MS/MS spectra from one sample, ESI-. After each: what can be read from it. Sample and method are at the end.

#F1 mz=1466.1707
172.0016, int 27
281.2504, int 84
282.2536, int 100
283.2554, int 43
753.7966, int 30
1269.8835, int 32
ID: No annotation. RT = 1012 s CE 30.

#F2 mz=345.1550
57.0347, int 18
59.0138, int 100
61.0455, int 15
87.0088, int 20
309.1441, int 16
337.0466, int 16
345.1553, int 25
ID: The ion is C16H25O8-. RT = 1011 s CE 30.
Assigned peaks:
m/z 345.1553 C16H25O8- (precursor)
m/z 87.0088 C3H3O3-
m/z 59.0138 C2H3O2-
m/z 57.0347 C3H5O-

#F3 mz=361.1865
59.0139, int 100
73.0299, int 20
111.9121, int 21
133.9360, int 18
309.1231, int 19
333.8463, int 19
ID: The ion is C17H29O8-. RT = 1009 s CE 30.
Assigned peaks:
m/z 73.0299 C3H5O2-
m/z 59.0139 C2H3O2-

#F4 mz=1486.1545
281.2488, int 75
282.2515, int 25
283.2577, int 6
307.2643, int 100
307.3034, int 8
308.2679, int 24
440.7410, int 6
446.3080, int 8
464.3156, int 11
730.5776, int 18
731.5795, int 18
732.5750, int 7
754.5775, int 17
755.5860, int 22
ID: No confident match or formula. RT = 1008 s CE 30.

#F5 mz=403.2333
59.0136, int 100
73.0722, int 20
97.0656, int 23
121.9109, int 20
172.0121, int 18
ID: The ion is C20H35O8-. RT = 1009 s CE 30.
Assigned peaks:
m/z 97.0656 C6H9O-
m/z 59.0136 C2H3O2-

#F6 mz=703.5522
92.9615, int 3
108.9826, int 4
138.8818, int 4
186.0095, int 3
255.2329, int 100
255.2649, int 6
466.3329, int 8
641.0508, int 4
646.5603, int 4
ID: No confident match or formula. RT = 1009 s CE 30.

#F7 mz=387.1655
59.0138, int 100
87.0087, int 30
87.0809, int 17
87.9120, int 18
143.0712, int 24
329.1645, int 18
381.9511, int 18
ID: The ion is C18H27O9-. RT = 1012 s CE 30.
Assigned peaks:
m/z 143.0712 C7H11O3-
m/z 87.0809 C5H11O-
m/z 87.0087 C3H3O3-
m/z 59.0138 C2H3O2-

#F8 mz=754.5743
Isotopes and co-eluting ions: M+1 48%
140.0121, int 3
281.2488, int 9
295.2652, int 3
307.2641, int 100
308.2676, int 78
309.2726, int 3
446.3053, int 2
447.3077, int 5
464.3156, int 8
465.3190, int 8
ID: C43H81NO7P-; most likely C43H82NO7P as [M-H]-. No structure assigned. Class: Glycerophospholipids. RT = 1009 s CE 30.
Assigned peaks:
m/z 464.3156 C23H47NO6P-
m/z 307.2641 C20H35O2-
m/z 281.2488 C18H33O2-

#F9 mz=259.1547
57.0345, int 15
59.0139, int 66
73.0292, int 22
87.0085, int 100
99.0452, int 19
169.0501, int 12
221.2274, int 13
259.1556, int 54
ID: The ion is C13H23O5-. RT = 1013 s CE 30.
Assigned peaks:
m/z 259.1556 C13H23O5- (precursor)
m/z 99.0452 C5H7O2- (loss of C8H16O3)
m/z 87.0085 C3H3O3- (loss of C10H20O2)
m/z 73.0292 C3H5O2- (loss of C10H18O3)
m/z 59.0139 C2H3O2-
m/z 57.0345 C3H5O-

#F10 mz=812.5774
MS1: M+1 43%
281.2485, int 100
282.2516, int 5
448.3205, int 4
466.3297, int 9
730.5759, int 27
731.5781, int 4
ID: Not annotated. RT = 1012 s CE 30.

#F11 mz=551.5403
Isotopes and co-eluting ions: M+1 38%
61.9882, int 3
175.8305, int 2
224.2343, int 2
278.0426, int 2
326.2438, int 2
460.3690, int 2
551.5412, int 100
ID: No annotation. RT = 1014 s CE 30.

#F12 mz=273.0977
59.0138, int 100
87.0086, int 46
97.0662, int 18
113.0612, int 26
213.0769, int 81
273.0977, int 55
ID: The ion is C12H17O7-. RT = 1013 s CE 30.
Assigned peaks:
m/z 273.0977 C12H17O7- (precursor)
m/z 213.0769 C10H13O5- (loss of C2H4O2)
m/z 113.0612 C6H9O2- (loss of C6H8O5)
m/z 97.0662 C6H9O- (loss of C6H8O6)
m/z 87.0086 C3H3O3- (loss of C9H14O4)
m/z 59.0138 C2H3O2-

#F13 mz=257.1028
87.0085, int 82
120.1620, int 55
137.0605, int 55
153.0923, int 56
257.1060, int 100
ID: The ion is C12H17O6-. RT = 1013 s CE 30.
Assigned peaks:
m/z 257.1060 C12H17O6- (precursor)
m/z 153.0923 C9H13O2- (loss of C3H4O4)
m/z 137.0605 C8H9O2- (loss of C4H8O4)
m/z 87.0085 C3H3O3- (loss of C9H14O3)

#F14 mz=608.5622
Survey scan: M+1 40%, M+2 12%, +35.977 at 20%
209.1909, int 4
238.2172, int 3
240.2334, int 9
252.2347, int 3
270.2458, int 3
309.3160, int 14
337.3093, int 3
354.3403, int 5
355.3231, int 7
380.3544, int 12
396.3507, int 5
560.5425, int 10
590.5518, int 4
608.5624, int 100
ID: The ion is C38H74NO4-. RT = 1010 s CE 30.
Assigned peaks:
m/z 608.5624 C38H74NO4- (precursor)
m/z 590.5518 C38H72NO3- (loss of H2O)
m/z 560.5425 C37H70NO2- (loss of CH4O2)
m/z 380.3544 C24H46NO2-
m/z 309.3160 C21H41O-
m/z 240.2334 C15H30NO-
m/z 238.2172 C15H28NO-
m/z 209.1909 C14H25O-

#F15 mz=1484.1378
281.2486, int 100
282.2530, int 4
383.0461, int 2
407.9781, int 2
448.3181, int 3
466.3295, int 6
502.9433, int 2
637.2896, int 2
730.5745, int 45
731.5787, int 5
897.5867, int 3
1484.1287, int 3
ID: No annotation. RT = 1010 s CE 30.

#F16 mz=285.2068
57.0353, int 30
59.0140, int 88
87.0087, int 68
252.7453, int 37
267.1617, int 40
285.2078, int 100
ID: The ion is C16H29O4-. RT = 1009 s CE 30.
Assigned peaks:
m/z 285.2078 C16H29O4- (precursor)
m/z 87.0087 C3H3O3- (loss of C13H26O)
m/z 59.0140 C2H3O2-
m/z 57.0353 C3H5O-

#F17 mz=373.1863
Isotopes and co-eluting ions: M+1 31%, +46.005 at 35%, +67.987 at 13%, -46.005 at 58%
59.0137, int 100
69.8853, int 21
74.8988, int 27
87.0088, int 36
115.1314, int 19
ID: The ion is C18H29O8-. RT = 1011 s CE 30.
Assigned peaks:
m/z 87.0088 C3H3O3-
m/z 59.0137 C2H3O2-

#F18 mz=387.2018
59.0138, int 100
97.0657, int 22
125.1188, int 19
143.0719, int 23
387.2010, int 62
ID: The ion is C19H31O8-. RT = 1013 s CE 30.
Assigned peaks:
m/z 387.2010 C19H31O8- (precursor)
m/z 143.0719 C7H11O3-
m/z 97.0657 C6H9O-
m/z 59.0138 C2H3O2-

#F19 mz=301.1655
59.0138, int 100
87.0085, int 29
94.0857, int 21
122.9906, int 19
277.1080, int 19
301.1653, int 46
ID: The ion is C15H25O6-. RT = 1011 s CE 30.
Assigned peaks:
m/z 301.1653 C15H25O6- (precursor)
m/z 87.0085 C3H3O3-
m/z 59.0138 C2H3O2-

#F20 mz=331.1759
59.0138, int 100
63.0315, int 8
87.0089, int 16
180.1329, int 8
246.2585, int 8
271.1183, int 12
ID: The ion is C16H27O7-. RT = 1012 s CE 30.
Assigned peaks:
m/z 271.1183 C13H19O6- (loss of C3H8O)
m/z 87.0089 C3H3O3-
m/z 59.0138 C2H3O2-

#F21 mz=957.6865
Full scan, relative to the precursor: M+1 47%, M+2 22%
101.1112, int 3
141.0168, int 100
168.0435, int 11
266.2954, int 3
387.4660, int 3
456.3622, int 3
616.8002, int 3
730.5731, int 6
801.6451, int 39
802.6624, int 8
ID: Unassigned. RT = 1012 s CE 30.

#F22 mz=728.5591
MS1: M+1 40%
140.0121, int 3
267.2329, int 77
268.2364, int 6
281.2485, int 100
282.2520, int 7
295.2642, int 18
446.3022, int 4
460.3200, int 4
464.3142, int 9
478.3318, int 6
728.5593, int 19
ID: C41H79NO7P-; most likely C41H80NO7P as [M-H]-. No structure assigned. RT = 1011 s CE 30.
Assigned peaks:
m/z 728.5593 C41H79NO7P- (precursor)
m/z 464.3142 C23H47NO6P-
m/z 295.2642 C19H35O2-
m/z 281.2485 C18H33O2-
m/z 267.2329 C17H31O2-

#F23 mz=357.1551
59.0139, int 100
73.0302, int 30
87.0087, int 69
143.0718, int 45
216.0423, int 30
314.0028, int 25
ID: The ion is C17H25O8-. RT = 1013 s CE 30.
Assigned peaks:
m/z 143.0718 C7H11O3-
m/z 87.0087 C3H3O3-
m/z 73.0302 C3H5O2-
m/z 59.0139 C2H3O2-

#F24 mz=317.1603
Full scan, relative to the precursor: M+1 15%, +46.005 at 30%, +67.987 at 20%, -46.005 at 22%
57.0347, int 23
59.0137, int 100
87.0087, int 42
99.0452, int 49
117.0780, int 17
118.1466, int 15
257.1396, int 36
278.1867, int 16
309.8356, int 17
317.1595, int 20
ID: The ion is C15H25O7-. RT = 1011 s CE 30.
Assigned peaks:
m/z 317.1595 C15H25O7- (precursor)
m/z 257.1396 C13H21O5- (loss of C2H4O2)
m/z 99.0452 C5H7O2-
m/z 87.0087 C3H3O3-
m/z 59.0137 C2H3O2-
m/z 57.0347 C3H5O-

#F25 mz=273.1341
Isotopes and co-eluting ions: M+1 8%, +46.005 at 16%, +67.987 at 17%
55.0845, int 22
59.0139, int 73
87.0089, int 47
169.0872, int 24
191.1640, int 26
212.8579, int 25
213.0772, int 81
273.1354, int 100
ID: The ion is C13H21O6-. RT = 1011 s CE 30.
Assigned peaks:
m/z 273.1354 C13H21O6- (precursor)
m/z 213.0772 C10H13O5- (loss of C3H8O)
m/z 169.0872 C9H13O3- (loss of C4H8O3)
m/z 87.0089 C3H3O3- (loss of C10H18O3)
m/z 59.0139 C2H3O2-

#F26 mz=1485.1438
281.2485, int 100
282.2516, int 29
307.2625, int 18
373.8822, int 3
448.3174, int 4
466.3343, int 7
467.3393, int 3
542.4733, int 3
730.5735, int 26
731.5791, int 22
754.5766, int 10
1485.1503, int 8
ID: Unassigned. RT = 1009 s CE 30.

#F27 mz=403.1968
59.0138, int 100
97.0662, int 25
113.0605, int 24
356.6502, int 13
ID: The ion is C19H31O9-. RT = 1013 s CE 30.
Assigned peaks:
m/z 113.0605 C6H9O2-
m/z 97.0662 C6H9O-
m/z 59.0138 C2H3O2-

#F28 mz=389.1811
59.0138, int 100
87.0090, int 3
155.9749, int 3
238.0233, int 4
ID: The ion is C18H29O9-. RT = 1010 s CE 30.
Assigned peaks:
m/z 59.0138 C2H3O2-

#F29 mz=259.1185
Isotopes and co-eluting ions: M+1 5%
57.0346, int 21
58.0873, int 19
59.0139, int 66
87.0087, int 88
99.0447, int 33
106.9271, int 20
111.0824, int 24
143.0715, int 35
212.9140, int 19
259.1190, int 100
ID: The ion is C12H19O6-. RT = 1010 s CE 30.
Assigned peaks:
m/z 259.1190 C12H19O6- (precursor)
m/z 143.0715 C7H11O3- (loss of C5H8O3)
m/z 111.0824 C7H11O- (loss of C5H8O5)
m/z 99.0447 C5H7O2- (loss of C7H12O4)
m/z 87.0087 C3H3O3- (loss of C9H16O3)
m/z 59.0139 C2H3O2-
m/z 57.0346 C3H5O-

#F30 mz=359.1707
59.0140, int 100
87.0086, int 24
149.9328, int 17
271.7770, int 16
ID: The ion is C17H27O8-. RT = 1008 s CE 30.
Assigned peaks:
m/z 87.0086 C3H3O3-
m/z 59.0140 C2H3O2-

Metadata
Mass spectrometer: Thermo Orbitrap ID-X Tribrid
Method: negative mode lipidomics, C18
Run type: pooled QC
Sample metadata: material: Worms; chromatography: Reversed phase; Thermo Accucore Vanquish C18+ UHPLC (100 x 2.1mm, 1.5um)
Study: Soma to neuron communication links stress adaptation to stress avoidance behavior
